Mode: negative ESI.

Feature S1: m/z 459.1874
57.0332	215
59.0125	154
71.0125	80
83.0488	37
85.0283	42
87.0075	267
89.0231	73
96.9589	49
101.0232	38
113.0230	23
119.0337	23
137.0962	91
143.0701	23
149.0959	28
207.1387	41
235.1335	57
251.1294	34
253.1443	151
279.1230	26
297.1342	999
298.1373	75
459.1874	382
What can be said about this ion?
Ion C21H31O11-, likely [M-H]- of C21H32O11; structure open. Energy setting: 27.5.
Peak formulas, by exact mass: 207.1387 C13H19O2-; 253.1443 C14H21O4-; 297.1342 C15H21O6-; 459.1874 C21H31O11- (precursor)

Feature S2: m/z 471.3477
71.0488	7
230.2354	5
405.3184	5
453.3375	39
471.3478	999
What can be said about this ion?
Ion formula C30H47O4-; adduct and structure open. Energy setting: 27.5.
Peak formulas, by exact mass: 405.3184 C29H41O- (CH6O3 lost); 453.3375 C30H45O3- (H2O lost); 471.3478 C30H47O4- (precursor)

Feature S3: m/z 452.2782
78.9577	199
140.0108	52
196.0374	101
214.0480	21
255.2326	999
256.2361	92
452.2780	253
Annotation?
Lipid: LPE 16:0 (C21H44NO7P, [M-H]-). Energy setting: 27.5.
Peak formulas, by exact mass: 255.2326 C16H31O2-; 452.2780 C21H43NO7P- (precursor)

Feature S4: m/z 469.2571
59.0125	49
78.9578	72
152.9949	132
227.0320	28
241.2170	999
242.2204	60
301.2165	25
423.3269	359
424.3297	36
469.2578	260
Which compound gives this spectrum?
lysophosphatidylglycerol; LPG 15:0; C21H43O9P; [M-H]-. Branching and the place of the chain on the backbone are not determined. Energy setting: 27.5.
Peak formulas, by exact mass: 241.2170 C15H29O2-; 469.2578 C21H42O9P- (precursor)

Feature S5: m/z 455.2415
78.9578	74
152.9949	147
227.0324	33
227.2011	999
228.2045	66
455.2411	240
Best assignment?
Level 3: LPG 14:0 | C20H41O9P | [M-H]-. Energy setting: 27.5.

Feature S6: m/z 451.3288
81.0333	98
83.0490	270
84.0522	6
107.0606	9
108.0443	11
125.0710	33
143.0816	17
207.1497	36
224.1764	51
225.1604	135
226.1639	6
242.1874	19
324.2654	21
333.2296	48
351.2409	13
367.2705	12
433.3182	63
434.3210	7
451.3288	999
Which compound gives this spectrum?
Ion formula C24H43N4O4-; adduct and structure open. Energy setting: 27.5.
Peak formulas, by exact mass: 81.0333 C3H3N3-•; 224.1764 C12H22N3O-; 225.1604 C12H21N2O2-; 242.1874 C12H24N3O2-; 333.2296 C18H29N4O2-; 351.2409 C18H31N4O3-; 433.3182 C24H41N4O3- (H2O lost); 451.3288 C24H43N4O4- (precursor)

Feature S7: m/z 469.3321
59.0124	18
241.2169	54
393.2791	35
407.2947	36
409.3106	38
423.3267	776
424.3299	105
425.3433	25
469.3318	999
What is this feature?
Ion formula C30H45O4-; adduct and structure open. Likely class: Prenol lipids. Energy setting: 27.5.
Peak formulas, by exact mass: 241.2169 C15H29O2-; 423.3267 C29H43O2- (CH2O2 lost); 469.3318 C30H45O4- (precursor)

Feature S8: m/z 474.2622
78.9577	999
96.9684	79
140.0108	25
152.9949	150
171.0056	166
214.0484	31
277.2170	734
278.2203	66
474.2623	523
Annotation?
Level 3: LPE 18:3 | C23H42NO7P | [M-H]-. The chain is known only by its carbons and double bonds. Energy setting: 27.5.
Peak formulas, by exact mass: 277.2170 C18H29O2-; 474.2623 C23H41NO7P- (precursor)

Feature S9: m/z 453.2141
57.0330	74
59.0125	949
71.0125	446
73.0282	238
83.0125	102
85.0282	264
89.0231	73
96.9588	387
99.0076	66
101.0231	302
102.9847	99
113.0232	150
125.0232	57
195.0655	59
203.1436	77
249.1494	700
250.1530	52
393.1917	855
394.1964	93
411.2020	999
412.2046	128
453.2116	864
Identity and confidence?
Unknown. Energy setting: 27.5.

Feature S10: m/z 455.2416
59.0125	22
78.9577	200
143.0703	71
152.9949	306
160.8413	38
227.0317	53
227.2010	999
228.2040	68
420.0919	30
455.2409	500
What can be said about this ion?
[M-H]- of LPG 14:0, C20H41O9P (rule-based lipid annotation). Energy setting: 27.5.

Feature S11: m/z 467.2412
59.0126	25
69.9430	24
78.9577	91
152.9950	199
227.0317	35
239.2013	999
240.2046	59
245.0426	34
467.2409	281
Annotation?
[M-H]- of LPG 15:1, C21H41O9P (rule-based lipid annotation). Energy setting: 27.5.
Peak formulas, by exact mass: 239.2013 C15H27O2-; 467.2409 C21H40O9P- (precursor)

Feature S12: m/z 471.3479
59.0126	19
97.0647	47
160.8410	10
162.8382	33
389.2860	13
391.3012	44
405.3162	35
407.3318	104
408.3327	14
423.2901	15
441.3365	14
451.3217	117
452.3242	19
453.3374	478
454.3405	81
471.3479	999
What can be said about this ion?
Ion formula C30H47O4-; adduct and structure open. Likely class: Prenol lipids. Energy setting: 27.5.
Peak formulas, by exact mass: 391.3012 C28H39O- (C2H8O3 lost); 405.3162 C29H41O- (CH6O3 lost); 407.3318 C29H43O- (CH2O2 + H2O lost); 453.3374 C30H45O3- (H2O lost); 471.3479 C30H47O4- (precursor)

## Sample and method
Study organism: Taraxacum mongolicum
Mass spectrometer: Q Exactive
Dataset: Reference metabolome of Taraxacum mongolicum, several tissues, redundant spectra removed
